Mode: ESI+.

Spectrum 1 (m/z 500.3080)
85.0285 100 C4H5O2+
89.0605 8 C4H9O2+
91.0393 5 C3H7O3+
97.0285 32 C5H5O2+
109.0297 11
127.0390 42 C6H7O3+
140.0694 7
145.0496 61 C6H9O4+
163.0621 11 C9H9NO2+•
447.3551 7
Call: C22H46NO11+; most likely C22H42O11 as [M+NH4]+. No structure assigned. Class: Fatty Acyls. (p = 0.99). Eluted at 208 s.
Ranked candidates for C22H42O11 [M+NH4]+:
- 0.10 decyl beta-maltopyranoside, CCCCCCCCCCOC1OC(CO)C(OC2OC(CO)C(O)C(O)C2O)C(O)C1O
- 0.07 CCCCCCCCCCOC1OC(CO)C(O)C(O)C1OC1OC(CO)C(O)C(O)C1O
- 0.83 something else

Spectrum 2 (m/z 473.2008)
85.0292 11 C4H5O2+
87.0806 21 C5H11O+
89.0606 3 C4H9O2+
98.9763 5
105.0191 4 C3H5O4+
105.0346 8
109.0293 8 C6H5O2+
116.9868 4
123.0452 4
127.0399 4 C6H7O3+
158.9980 4
177.0087 5
185.0434 5
191.1085 4
201.0089 10
219.0176 17
219.0930 5
220.0241 3
237.0318 9
261.0287 3
267.0885 10
305.0201 3
329.0844 58 C12H18NaO9+
330.0928 11
346.1299 4
363.1373 4
447.3537 4
473.2002 100 C20H34NaO11+ precursor
Call: C20H34NaO11+; most likely C20H34O11 as [M+Na]+. No structure assigned. Another ion of the same compound would help confirm this. (p = 0.91). Eluted at 205 s.

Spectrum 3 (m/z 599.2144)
119.0493 8 C8H7O+
147.0442 100 C9H7O2+
148.0476 10
177.0912 5 C11H13O2+
179.0704 5 C10H11O3+
181.0497 19 C9H9O4+
191.0705 5 C11H11O3+
371.1129 57 C20H19O7+
372.1164 14
387.1447 9 C21H23O7+
Call: C31H35O12+; most likely C31H34O12 as [M+H]+. No structure assigned. Another ion of the same compound would help confirm this. (p = 0.91). Eluted at 216 s.

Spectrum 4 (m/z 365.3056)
81.0701 85 C6H9+
83.0863 10 C6H11+
85.0657 9 C5H9O+
90.9773 28
91.0547 10 C7H7+
93.0707 51 C7H9+
95.0855 78 C7H11+
105.0708 14 C8H9+
107.0866 49
109.1024 44
119.0863 14 C9H11+
121.1022 44
123.1176 15 C9H15+
125.0975 10
132.0910 9
133.1026 12
135.1167 60 C10H15+
147.1186 11
149.1336 12
153.1291 12
179.1077 10 C11H15O2+
201.1532 9
202.1095 10
203.0535 9
335.0976 48
347.2952 100 C23H39O2+ loss of H2O
348.3045 43
365.3044 54 C23H41O3+ precursor
Call: Composition C23H41O3+; not identified further. (p = 1.00). Eluted at 270 s.

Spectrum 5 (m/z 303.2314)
81.0707 2 C6H9+
90.9776 5
91.0551 5 C7H7+
93.0708 5 C7H9+
95.0855 7 C7H11+
97.0658 5 C6H9O+
107.0866 4
109.1025 5
111.0816 4
119.0870 5
121.1012 7 C9H13+
133.1029 4
135.1170 12 C10H15+
137.0961 6 C9H13O+
145.1026 4
163.1133 3
171.1192 6
175.1507 4
185.1354 5
189.1295 2
189.1668 4
197.1353 2
211.1514 3
267.2111 12 C20H27+ loss of 2 H2O
268.2183 4 C20H28+•
285.2213 8 C20H29O+ loss of H2O
286.2536 6
303.2312 100 C20H31O2+ precursor
Call: Composition C20H31O2+; not identified further. (p = 0.99). Eluted at 272 s.

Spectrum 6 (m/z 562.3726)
86.0965 24 C5H12N+
89.0606 9
110.0713 100 C5H8N3+
164.1185 13 C9H14N3+
166.0636 10
178.1338 28 C10H16N3+
185.1652 21 C10H21N2O+
209.1395 14
213.1596 25 C11H21N2O2+
220.1114 10 C16H14N+
223.1556 33 C11H19N4O+
237.1345 33 C11H17N4O2+
251.1505 24 C12H19N4O2+
265.1331 6 C17H17N2O+
277.2061 8
305.2005 6 C21H25N2+
332.2080 24 C17H26N5O2+
346.2276 6
350.2191 29 C17H28N5O3+
351.2293 8 C19H31N2O4+
378.2204 6
421.2988 9
449.2869 18 C22H37N6O4+
450.2975 6
463.3005 11 C23H39N6O4+ loss of C5H9NO
534.3791 13 C27H48N7O4+ loss of CO
535.3881 10
562.3716 89 C28H48N7O5+ precursor
Call: C28H48N7O5+; most likely C28H47N7O5 as [M+H]+. No structure assigned. Class: Carboxylic acids and derivatives. (p = 0.90). Eluted at 207 s.

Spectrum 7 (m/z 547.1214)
119.0495 10 C8H7O+
147.0442 100 C9H7O2+
148.0473 8
167.0727 5
184.0752 4
187.0368 9 C9H8NaO3+
201.0526 14 C10H10NaO3+
218.0553 13 C10H11NaO4+•
351.1296 10
352.0556 48 C17H13NaO7+•
353.0615 13
368.1321 5
383.1490 24
384.1529 8
547.1202 76 C27H24NaO11+ precursor
Call: C27H24NaO11+; most likely C27H24O11 as [M+Na]+. No structure assigned. (p = 0.94). Eluted at 236 s.

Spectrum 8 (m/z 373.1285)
119.0492 8 C8H7O+
147.0442 100 C9H7O2+
148.0476 11
177.0548 13 C10H9O3+
209.0809 15 C11H13O4+
Call: C20H21O7+; most likely C20H20O7 as [M+H]+. No structure assigned. (p = 0.90). Eluted at 232 s.

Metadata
Organism or sample type: Zea mays with Bacillus subtilis
MS platform: Q-Exactive
Preparation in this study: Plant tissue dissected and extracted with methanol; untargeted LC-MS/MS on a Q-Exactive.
Extract: methanol
Treatment: Bacillus subtilis inoculation
Material: corn plant tissue
Project: Corn-Bacillus Interaction V
Tags: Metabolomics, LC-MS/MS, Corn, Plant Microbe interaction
